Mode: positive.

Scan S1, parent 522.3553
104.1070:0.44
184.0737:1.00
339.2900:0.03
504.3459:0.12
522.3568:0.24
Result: Lipid: LPC 18:1 (C26H52NO7P, [M+H]+). Double-bond position and branching are not determined. RT = 7.8 min.
Peaks:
- 104.1070 C5H14NO+
- 184.0737 C5H15NO4P+
- 504.3459 C26H51NO6P+
- 522.3568 precursor

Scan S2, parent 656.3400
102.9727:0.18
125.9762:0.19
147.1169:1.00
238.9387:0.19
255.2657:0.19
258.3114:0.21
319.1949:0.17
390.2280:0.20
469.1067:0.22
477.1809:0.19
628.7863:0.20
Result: No annotation. RT = 8.1 min

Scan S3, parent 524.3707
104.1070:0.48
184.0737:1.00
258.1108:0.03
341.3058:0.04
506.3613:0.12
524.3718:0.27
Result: Fragments are those of a lysophosphatidylcholine. Mass fits LPC 18:0, C26H54NO7P, as [M+H]+. RT = 9.3 min.
Peaks:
- 104.1070 C5H14NO+
- 184.0737 C5H15NO4P+
- 506.3613 C26H53NO6P+
- 524.3718 precursor

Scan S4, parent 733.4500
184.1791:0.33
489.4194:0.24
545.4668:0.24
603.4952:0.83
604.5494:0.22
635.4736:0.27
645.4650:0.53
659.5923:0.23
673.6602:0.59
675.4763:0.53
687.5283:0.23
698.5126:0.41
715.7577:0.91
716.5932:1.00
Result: Unassigned. RT = 10.3 min

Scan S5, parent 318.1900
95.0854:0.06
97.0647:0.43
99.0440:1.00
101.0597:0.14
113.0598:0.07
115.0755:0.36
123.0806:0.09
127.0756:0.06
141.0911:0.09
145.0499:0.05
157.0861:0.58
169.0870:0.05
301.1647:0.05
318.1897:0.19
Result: Ion C15H28NO6+, likely [M+NH4]+ of C15H24O6; structure open. RT = 10.4 min.
Peaks:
- 95.0854 C7H11+
- 97.0647 C6H9O+
- 99.0440 C5H7O2+
- 101.0597 C5H9O2+
- 113.0598 C6H9O2+
- 115.0755 C6H11O2+
- 123.0806 C8H11O+
- 127.0756 C7H11O2+
- 141.0911 C8H13O2+
- 145.0499 C6H9O4+
- 157.0861 C8H13O3+
- 169.0870 C9H13O3+
- 301.1647 C15H25O6+
- 318.1897 precursor

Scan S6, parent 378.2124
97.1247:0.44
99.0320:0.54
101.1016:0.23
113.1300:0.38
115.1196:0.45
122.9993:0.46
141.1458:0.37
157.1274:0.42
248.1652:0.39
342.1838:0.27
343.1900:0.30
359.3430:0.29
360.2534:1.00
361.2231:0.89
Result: Unknown. RT = 10.5 min

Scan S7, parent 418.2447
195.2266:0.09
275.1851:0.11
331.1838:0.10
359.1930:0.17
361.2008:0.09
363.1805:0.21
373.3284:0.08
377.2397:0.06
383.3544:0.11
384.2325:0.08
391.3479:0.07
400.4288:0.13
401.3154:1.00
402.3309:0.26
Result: No confident match or formula. RT = 11.3 min

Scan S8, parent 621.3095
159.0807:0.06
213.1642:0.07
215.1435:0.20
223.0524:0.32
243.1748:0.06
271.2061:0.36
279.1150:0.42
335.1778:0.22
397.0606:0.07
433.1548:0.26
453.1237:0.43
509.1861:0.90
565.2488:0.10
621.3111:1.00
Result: Ion C33H51O7P2+, likely [M+H]+ of C33H50O7P2; structure open. Class: Benzene and substituted derivatives. RT = 12.5 min.
Chance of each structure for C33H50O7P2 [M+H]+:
- CC(C)(C)c1ccc(OP2OCC3(CO2)COP(=O)(Oc2ccc(C(C)(C)C)cc2C(C)(C)C)OC3)c(C(C)(C)C)c1 30%
- CC(C)(C)c1ccc(OP2(=O)OCC3(CO2)COP(=O)(c2ccc(C(C)(C)C)cc2C(C)(C)C)OC3)c(C(C)(C)C)c1 (in silico) 4%
- none of these 66%
Peaks:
- 159.0807 C11H11O+
- 213.1642 C16H21+
- 215.1435 C15H19O+
- 223.0524 C11H12O3P+
- 243.1748 C17H23O+
- 271.2061 C19H27O+
- 279.1150 C15H20O3P+
- 335.1778 C19H28O3P+
- 397.0606 C17H19O7P2+
- 433.1548 C19H31O7P2+
- 453.1237 C21H27O7P2+
- 509.1861 C25H35O7P2+
- 565.2488 C29H43O7P2+
- 621.3111 precursor

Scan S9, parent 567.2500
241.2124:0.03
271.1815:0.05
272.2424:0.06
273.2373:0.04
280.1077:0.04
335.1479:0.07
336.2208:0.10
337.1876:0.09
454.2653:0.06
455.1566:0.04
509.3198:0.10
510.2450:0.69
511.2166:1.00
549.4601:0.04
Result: Not annotated. RT = 12.5 min

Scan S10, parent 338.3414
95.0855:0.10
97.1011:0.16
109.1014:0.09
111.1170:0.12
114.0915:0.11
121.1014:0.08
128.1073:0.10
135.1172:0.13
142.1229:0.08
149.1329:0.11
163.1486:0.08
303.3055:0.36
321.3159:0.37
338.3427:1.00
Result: [M+H]+ of FA 22:1 amide, C22H43NO; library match, given at the level the spectrum supports. (fatty acid amide). RT = 14.1 min.
Peaks:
- 97.1011 C7H13+
- 109.1014 C8H13+
- 111.1170 C8H15+
- 114.0915 C6H12NO+
- 121.1014 C9H13+
- 128.1073 C7H14NO+
- 135.1172 C10H15+
- 142.1229 C8H16NO+
- 149.1329 C11H17+
- 163.1486 C12H19+
- 303.3055 C22H39+
- 321.3159 C22H41O+
- 338.3427 precursor

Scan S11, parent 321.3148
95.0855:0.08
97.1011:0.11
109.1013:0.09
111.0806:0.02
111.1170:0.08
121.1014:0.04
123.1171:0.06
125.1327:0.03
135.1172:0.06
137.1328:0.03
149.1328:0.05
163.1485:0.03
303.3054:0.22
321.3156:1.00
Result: Level 3: related to the [M+H-H2O]+ ion of Lactobacillic acid, CCCCCCC1CC1CCCCCCCCCC(=O)O, with +C3H6 (+42.0470 Da). That gives C22H41O+. Co-elutes with S10, which gives this ion as a fragment: possibly formed in the source. RT = 14.2 min.
Peaks:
- 95.0855 C7H11+
- 97.1011 C7H13+
- 109.1013 C8H13+
- 111.0806 C7H11O+
- 111.1170 C8H15+
- 121.1014 C9H13+
- 123.1171 C9H15+
- 125.1327 C9H17+
- 135.1172 C10H15+
- 137.1328 C10H17+
- 149.1328 C11H17+
- 163.1485 C12H19+
- 303.3054 C22H39+
- 321.3156 precursor

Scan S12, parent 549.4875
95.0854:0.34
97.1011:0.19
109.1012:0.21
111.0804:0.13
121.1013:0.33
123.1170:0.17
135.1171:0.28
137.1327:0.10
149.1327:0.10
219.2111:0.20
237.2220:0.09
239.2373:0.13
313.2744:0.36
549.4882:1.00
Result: The ion is C35H65O4+. Class: Glycerolipids. RT = 15.5 min.
Peaks:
- 95.0854 C7H11+
- 97.1011 C7H13+
- 109.1012 C8H13+
- 111.0804 C7H11O+
- 121.1013 C9H13+
- 123.1170 C9H15+
- 135.1171 C10H15+
- 137.1327 C10H17+
- 149.1327 C11H17+
- 219.2111 C16H27+
- 237.2220 C16H29O+
- 239.2373 C16H31O+
- 313.2744 C19H37O3+
- 549.4882 precursor

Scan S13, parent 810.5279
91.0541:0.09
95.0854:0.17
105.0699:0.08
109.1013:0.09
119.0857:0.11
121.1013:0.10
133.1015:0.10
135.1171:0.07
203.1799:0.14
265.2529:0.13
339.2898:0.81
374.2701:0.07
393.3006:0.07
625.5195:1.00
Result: Fragments are those of a phosphatidylserine. Mass fits PS 38:5, C44H76NO10P, as [M+H]+. Only the total of carbons and double bonds is known. RT = 15.6 min.
Peaks:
- 91.0541 C7H7+
- 95.0854 C7H11+
- 105.0699 C8H9+
- 109.1013 C8H13+
- 119.0857 C9H11+
- 121.1013 C9H13+
- 133.1015 C10H13+
- 135.1171 C10H15+
- 203.1799 C15H23+
- 265.2529 C18H33O+
- 339.2898 C21H39O3+
- 374.2701 C23H36NO3+
- 393.3006 C24H41O4+

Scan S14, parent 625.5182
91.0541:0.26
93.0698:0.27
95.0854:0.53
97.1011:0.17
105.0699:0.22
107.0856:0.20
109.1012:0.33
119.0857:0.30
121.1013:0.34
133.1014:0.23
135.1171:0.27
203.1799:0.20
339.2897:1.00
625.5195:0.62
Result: Ion C41H69O4+, likely [M+H-H2O]+ of C41H70O5; structure open. Class: Glycerolipids. RT = 15.7 min.
Peaks:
- 91.0541 C7H7+
- 93.0698 C7H9+
- 95.0854 C7H11+
- 97.1011 C7H13+
- 105.0699 C8H9+
- 107.0856 C8H11+
- 109.1012 C8H13+
- 119.0857 C9H11+
- 121.1013 C9H13+
- 133.1014 C10H13+
- 135.1171 C10H15+
- 203.1799 C15H23+
- 339.2897 C21H39O3+
- 625.5195 precursor

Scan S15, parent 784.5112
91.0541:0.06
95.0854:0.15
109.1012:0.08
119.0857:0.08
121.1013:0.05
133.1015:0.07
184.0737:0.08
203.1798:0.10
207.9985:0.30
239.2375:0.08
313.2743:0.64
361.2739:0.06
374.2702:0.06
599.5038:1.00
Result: Fragments are those of a phosphatidylserine. Mass fits PS 36:4, C42H74NO10P, as [M+H]+. Only the total of carbons and double bonds is known. RT = 15.7 min.
Peaks:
- 91.0541 C7H7+
- 95.0854 C7H11+
- 109.1012 C8H13+
- 119.0857 C9H11+
- 121.1013 C9H13+
- 133.1015 C10H13+
- 203.1798 C15H23+
- 239.2375 C16H31O+
- 313.2743 C19H37O3+
- 361.2739 C23H37O3+
- 374.2702 C23H36NO3+
- 599.5038 C39H67O4+

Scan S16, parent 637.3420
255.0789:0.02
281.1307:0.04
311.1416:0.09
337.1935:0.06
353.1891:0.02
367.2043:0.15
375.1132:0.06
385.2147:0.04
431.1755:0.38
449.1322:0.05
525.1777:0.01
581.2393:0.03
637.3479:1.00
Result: Unassigned. RT = 16.0 min

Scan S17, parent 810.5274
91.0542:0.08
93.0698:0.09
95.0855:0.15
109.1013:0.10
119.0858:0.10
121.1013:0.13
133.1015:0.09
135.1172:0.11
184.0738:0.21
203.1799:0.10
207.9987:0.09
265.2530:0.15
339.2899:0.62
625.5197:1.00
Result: PS 38:5, C44H76NO10P, [M+H]+; phosphatidylserine by its class-specific fragments. RT = 16.1 min.
Peaks:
- 91.0542 C7H7+
- 93.0698 C7H9+
- 95.0855 C7H11+
- 109.1013 C8H13+
- 119.0858 C9H11+
- 121.1013 C9H13+
- 133.1015 C10H13+
- 135.1172 C10H15+
- 203.1799 C15H23+
- 265.2530 C18H33O+
- 339.2899 C21H39O3+
- 625.5197 C41H69O4+

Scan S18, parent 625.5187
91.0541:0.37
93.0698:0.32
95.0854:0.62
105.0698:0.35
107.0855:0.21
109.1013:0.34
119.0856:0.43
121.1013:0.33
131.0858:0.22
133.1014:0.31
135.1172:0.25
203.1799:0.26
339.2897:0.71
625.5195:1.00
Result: The ion is C41H69O4+. Class: Glycerolipids. RT = 16.1 min.
Peaks:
- 91.0541 C7H7+
- 93.0698 C7H9+
- 95.0854 C7H11+
- 105.0698 C8H9+
- 107.0855 C8H11+
- 109.1013 C8H13+
- 119.0856 C9H11+
- 121.1013 C9H13+
- 131.0858 C10H11+
- 133.1014 C10H13+
- 135.1172 C10H15+
- 203.1799 C15H23+
- 339.2897 C21H39O3+
- 625.5195 precursor

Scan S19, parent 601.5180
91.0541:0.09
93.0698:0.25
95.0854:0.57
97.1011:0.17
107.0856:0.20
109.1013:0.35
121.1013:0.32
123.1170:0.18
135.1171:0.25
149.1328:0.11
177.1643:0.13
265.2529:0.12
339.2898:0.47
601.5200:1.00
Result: Ion C39H69O4+, likely [M+H-H2O]+ of C39H70O5; structure open. Class: Glycerolipids. RT = 16.4 min.
Peaks:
- 91.0541 C7H7+
- 93.0698 C7H9+
- 95.0854 C7H11+
- 97.1011 C7H13+
- 107.0856 C8H11+
- 109.1013 C8H13+
- 121.1013 C9H13+
- 123.1170 C9H15+
- 135.1171 C10H15+
- 149.1328 C11H17+
- 177.1643 C13H21+
- 265.2529 C18H33O+
- 339.2898 C21H39O3+
- 601.5200 precursor

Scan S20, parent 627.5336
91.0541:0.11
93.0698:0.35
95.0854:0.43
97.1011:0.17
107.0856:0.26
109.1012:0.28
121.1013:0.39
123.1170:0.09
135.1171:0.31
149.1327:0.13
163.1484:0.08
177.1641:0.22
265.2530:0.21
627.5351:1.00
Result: Ion C41H71O4+, likely [M+H-H2O]+ of C41H72O5; structure open. Class: Glycerolipids. RT = 16.4 min.
Peaks:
- 91.0541 C7H7+
- 93.0698 C7H9+
- 95.0854 C7H11+
- 97.1011 C7H13+
- 107.0856 C8H11+
- 109.1012 C8H13+
- 121.1013 C9H13+
- 123.1170 C9H15+
- 135.1171 C10H15+
- 149.1327 C11H17+
- 163.1484 C12H19+
- 177.1641 C13H21+
- 265.2530 C18H33O+
- 627.5351 precursor

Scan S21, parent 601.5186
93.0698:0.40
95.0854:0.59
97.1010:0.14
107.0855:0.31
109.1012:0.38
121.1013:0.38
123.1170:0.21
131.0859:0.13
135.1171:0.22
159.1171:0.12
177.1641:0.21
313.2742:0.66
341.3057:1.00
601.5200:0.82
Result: The ion is C39H69O4+. Class: Glycerolipids. RT = 16.9 min.
Peaks:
- 93.0698 C7H9+
- 95.0854 C7H11+
- 97.1010 C7H13+
- 107.0855 C8H11+
- 109.1012 C8H13+
- 121.1013 C9H13+
- 123.1170 C9H15+
- 131.0859 C10H11+
- 135.1171 C10H15+
- 159.1171 C12H15+
- 177.1641 C13H21+
- 313.2742 C19H37O3+
- 341.3057 C21H41O3+
- 601.5200 precursor

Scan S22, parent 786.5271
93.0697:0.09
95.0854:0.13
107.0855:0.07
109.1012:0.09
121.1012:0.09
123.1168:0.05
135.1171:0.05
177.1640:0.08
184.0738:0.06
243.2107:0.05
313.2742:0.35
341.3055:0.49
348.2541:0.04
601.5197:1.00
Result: PS 36:3, C42H76NO10P, [M+H]+; phosphatidylserine by its class-specific fragments. Sum composition; the individual chains are not resolved. RT = 17.1 min.
Peaks:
- 93.0697 C7H9+
- 95.0854 C7H11+
- 107.0855 C8H11+
- 109.1012 C8H13+
- 121.1012 C9H13+
- 123.1168 C9H15+
- 135.1171 C10H15+
- 177.1640 C13H21+
- 243.2107 C18H27+
- 313.2742 C19H37O3+
- 341.3055 C21H41O3+
- 348.2541 C21H34NO3+
- 601.5197 C39H69O4+

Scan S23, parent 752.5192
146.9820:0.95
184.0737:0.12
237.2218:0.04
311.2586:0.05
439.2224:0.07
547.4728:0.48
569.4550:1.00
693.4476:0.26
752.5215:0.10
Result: Ion C40H76NNaO8P+, likely [M+Na]+ of C40H76NO8P; structure open. Class: Glycerophospholipids. RT = 17.2 min.
Peaks:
- 146.9820 C2H5NaO4P+
- 311.2586 C19H35O3+
- 439.2224 C21H37NaO6P+
- 547.4728 C35H63O4+
- 693.4476 C37H67NaO8P+
- 752.5215 precursor

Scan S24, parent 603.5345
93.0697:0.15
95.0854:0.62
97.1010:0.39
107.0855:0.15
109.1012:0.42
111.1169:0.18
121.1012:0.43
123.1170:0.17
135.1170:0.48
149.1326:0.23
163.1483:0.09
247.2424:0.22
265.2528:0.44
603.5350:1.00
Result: Ion C39H71O4+, likely [M+H-H2O]+ of C39H72O5; structure open. Class: Glycerolipids. RT = 17.2 min.
Peaks:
- 93.0697 C7H9+
- 95.0854 C7H11+
- 97.1010 C7H13+
- 107.0855 C8H11+
- 109.1012 C8H13+
- 111.1169 C8H15+
- 121.1012 C9H13+
- 123.1170 C9H15+
- 135.1170 C10H15+
- 149.1326 C11H17+
- 163.1483 C12H19+
- 247.2424 C18H31+
- 265.2528 C18H33O+
- 603.5350 precursor

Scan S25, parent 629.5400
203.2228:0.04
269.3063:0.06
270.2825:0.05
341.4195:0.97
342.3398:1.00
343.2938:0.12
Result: Unassigned. RT = 17.3 min

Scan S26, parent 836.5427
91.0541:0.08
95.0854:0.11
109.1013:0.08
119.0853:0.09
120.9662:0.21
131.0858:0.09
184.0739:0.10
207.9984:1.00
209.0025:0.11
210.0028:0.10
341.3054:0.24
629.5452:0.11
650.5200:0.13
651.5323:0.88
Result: Lipid: PS 40:6 (C46H78NO10P, [M+H]+). RT = 17.5 min.
Peaks:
- 91.0541 C7H7+
- 95.0854 C7H11+
- 109.1013 C8H13+
- 119.0853 C9H11+
- 131.0858 C10H11+
- 341.3054 C21H41O3+

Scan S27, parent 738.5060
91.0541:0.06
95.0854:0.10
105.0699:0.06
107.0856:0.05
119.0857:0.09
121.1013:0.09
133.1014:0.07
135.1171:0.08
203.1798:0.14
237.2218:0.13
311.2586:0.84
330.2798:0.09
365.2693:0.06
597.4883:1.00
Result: phosphatidylethanolamine; PE 36:5; C41H72NO8P; [M+H]+. RT = 17.5 min.
Peaks:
- 91.0541 C7H7+
- 95.0854 C7H11+
- 105.0699 C8H9+
- 107.0856 C8H11+
- 119.0857 C9H11+
- 121.1013 C9H13+
- 133.1014 C10H13+
- 135.1171 C10H15+
- 203.1798 C15H23+
- 237.2218 C16H29O+
- 311.2586 C19H35O3+
- 330.2798 C22H36NO+
- 365.2693 C22H37O4+
- 597.4883 C39H65O4+

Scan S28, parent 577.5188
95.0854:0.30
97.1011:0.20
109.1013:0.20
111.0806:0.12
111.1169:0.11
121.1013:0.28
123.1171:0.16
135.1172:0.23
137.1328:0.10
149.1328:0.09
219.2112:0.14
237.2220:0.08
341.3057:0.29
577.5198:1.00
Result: The ion is C37H69O4+. Class: Glycerolipids. RT = 17.6 min.
Peaks:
- 95.0854 C7H11+
- 97.1011 C7H13+
- 109.1013 C8H13+
- 111.0806 C7H11O+
- 111.1169 C8H15+
- 121.1013 C9H13+
- 123.1171 C9H15+
- 135.1172 C10H15+
- 137.1328 C10H17+
- 149.1328 C11H17+
- 219.2112 C16H27+
- 237.2220 C16H29O+
- 341.3057 C21H41O3+
- 577.5198 precursor

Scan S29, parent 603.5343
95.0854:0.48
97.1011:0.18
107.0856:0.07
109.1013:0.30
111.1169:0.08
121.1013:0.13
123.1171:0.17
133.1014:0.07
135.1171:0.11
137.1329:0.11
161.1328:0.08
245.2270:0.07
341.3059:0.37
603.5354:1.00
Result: Ion C39H71O4+, likely [M+H-H2O]+ of C39H72O5; structure open. Class: Glycerolipids. RT = 17.8 min.
Peaks:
- 95.0854 C7H11+
- 97.1011 C7H13+
- 107.0856 C8H11+
- 109.1013 C8H13+
- 111.1169 C8H15+
- 121.1013 C9H13+
- 123.1171 C9H15+
- 133.1014 C10H13+
- 135.1171 C10H15+
- 137.1329 C10H17+
- 161.1328 C12H17+
- 245.2270 C18H29+
- 341.3059 C21H41O3+
- 603.5354 precursor

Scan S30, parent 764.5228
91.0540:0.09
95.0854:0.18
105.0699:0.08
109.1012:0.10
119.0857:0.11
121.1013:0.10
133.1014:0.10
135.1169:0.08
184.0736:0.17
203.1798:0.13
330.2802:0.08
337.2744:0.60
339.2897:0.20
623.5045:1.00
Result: The ion is C43H75NO8P+. Class: Glycerophospholipids. RT = 18.2 min.
Peaks:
- 91.0540 C7H7+
- 95.0854 C7H11+
- 105.0699 C8H9+
- 109.1012 C8H13+
- 119.0857 C9H11+
- 121.1013 C9H13+
- 133.1014 C10H13+
- 135.1169 C10H15+
- 184.0736 C5H15NO4P+
- 203.1798 C15H23+
- 330.2802 C22H36NO+
- 337.2744 C21H37O3+
- 339.2897 C21H39O3+
- 623.5045 C41H67O4+

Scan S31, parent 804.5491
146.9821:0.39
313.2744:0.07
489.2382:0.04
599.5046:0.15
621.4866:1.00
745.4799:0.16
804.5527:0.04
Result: Ion C44H80NNaO8P+, likely [M+Na]+ of C44H80NO8P; structure open. Class: Glycerophospholipids. RT = 19.0 min.
Peaks:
- 146.9821 C2H5NaO4P+
- 313.2744 C19H37O3+
- 489.2382 C25H39NaO6P+
- 599.5046 C39H67O4+
- 745.4799 C41H71NaO8P+
- 804.5527 precursor

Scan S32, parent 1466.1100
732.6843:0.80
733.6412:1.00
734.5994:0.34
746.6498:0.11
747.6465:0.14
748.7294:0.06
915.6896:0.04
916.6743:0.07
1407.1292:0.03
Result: No confident match or formula. RT = 19.1 min

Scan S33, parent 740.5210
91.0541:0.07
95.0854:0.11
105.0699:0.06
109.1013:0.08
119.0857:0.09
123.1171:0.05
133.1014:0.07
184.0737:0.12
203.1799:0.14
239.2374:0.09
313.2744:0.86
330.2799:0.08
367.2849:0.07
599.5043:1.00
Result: The ion is C41H75NO8P+. Class: Glycerophospholipids. RT = 19.4 min.
Peaks:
- 91.0541 C7H7+
- 95.0854 C7H11+
- 105.0699 C8H9+
- 109.1013 C8H13+
- 119.0857 C9H11+
- 123.1171 C9H15+
- 133.1014 C10H13+
- 184.0737 C5H15NO4P+
- 203.1799 C15H23+
- 239.2374 C16H31O+
- 313.2744 C19H37O3+
- 330.2799 C22H36NO+
- 367.2849 C22H39O4+
- 599.5043 C39H67O4+

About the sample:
Species: Homo sapiens
Instrument: LTQ Orbitrap Velos
Study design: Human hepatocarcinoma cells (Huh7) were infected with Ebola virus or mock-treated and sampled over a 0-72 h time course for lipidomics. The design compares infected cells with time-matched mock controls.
This injection: method: lipidomics LC-MS/MS positive mode, LTQ Orbitrap Velos; treatment: Ebola virus infection; extract: chloroform/methanol lipid phase (MPLEx); time: 48 h; material: hepatocarcinoma cell line cells
Data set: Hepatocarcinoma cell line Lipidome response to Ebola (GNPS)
